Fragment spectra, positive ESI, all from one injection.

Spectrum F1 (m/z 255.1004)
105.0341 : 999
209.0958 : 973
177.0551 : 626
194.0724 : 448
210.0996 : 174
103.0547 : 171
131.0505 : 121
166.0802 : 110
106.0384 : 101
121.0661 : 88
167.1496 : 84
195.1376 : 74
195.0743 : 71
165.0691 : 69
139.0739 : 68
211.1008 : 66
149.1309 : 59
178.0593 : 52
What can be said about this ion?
[M+H]+ of C16H14O3. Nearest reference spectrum Ketoprofen, CC(C(=O)O)c1cccc(C(=O)c2ccccc2)c1; the fit is partial, so an isomer is as likely. Eluted at 382 s.
Peak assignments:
105.0341 C7H5O+
121.0661 C8H9O+
131.0505 C9H7O+
165.0691 C13H9+
177.0551 C10H9O3+
209.0958 C15H13O+

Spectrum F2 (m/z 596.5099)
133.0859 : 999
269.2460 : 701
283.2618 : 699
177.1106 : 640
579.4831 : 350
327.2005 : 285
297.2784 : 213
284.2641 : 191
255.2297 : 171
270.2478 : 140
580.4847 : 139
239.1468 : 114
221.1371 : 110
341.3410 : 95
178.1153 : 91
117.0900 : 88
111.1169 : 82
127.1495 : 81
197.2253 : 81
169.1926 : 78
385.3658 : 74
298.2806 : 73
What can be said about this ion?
C32H70NO8+; most likely C32H66O8 as [M+NH4]+. No structure assigned. Confidence 0.94. Eluted at 694 s.
Ranked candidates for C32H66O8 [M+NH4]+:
CCCCCCCCCCCCCCCCCCOCCOCCOCCOCCOCCOCCOCCO, p=0.52
other, p=0.48
Peak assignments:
111.1169 C8H15+
117.0900 C6H13O2+
127.1495 C9H19+
197.2253 C14H29+
239.1468 C10H23O6+
255.2297 C16H31O2+
269.2460 C17H33O2+
283.2618 C18H35O2+
297.2784 C19H37O2+
327.2005 C14H31O8+
579.4831 C32H67O8+

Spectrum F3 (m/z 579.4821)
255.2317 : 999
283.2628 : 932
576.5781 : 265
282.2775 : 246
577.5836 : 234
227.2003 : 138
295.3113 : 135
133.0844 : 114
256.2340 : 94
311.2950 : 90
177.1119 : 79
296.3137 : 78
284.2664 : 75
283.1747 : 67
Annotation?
The ion is C32H67O8+. This ion alone may not settle the call. Confidence 0.96. Eluted at 695 s.
Peak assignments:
227.2003 C14H27O2+
255.2317 C16H31O2+
283.1747 C12H27O7+
283.2628 C18H35O2+
311.2950 C20H39O2+

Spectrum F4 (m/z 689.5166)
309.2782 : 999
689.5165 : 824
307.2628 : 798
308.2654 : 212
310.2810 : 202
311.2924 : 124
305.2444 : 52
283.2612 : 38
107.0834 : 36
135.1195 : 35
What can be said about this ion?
C36H74NaO10+; most likely C36H74O10 as [M+Na]+. No structure assigned. This ion alone may not settle the call. Confidence 0.93. Eluted at 695 s.
Peak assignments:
311.2924 C20H39O2+
689.5165 C36H74NaO10+ precursor

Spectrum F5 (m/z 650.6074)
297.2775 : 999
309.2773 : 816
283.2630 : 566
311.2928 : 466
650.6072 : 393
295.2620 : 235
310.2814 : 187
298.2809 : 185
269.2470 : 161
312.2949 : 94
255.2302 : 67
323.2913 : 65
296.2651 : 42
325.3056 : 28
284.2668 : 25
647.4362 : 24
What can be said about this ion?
The ion is C41H80NO4+. This ion alone may not settle the call. Confidence 0.95. Eluted at 738 s.
Peak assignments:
255.2302 C16H31O2+
269.2470 C17H33O2+
283.2630 C18H35O2+
295.2620 C19H35O2+
297.2775 C19H37O2+
309.2773 C20H37O2+
311.2928 C20H39O2+
323.2913 C21H39O2+
650.6072 C41H80NO4+ precursor

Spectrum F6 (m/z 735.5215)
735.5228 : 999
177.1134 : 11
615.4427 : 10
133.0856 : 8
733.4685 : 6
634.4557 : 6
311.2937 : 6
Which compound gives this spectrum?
C37H76NaO12+; most likely C37H76O12 as [M+Na]+. No structure assigned. Likely class: Organooxygen compounds. This ion alone may not settle the call. Confidence 0.91. Eluted at 609 s.
Peak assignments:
133.0856 C6H13O3+
177.1134 C8H17O4+
311.2937 C20H39O2+
735.5228 C37H76NaO12+ precursor

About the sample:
Organism listed for the study: Homo sapiens
Mass spectrometer: maXis
This injection: health: asthma; material: child mattress dust
Dataset: Mattress Dust
Repository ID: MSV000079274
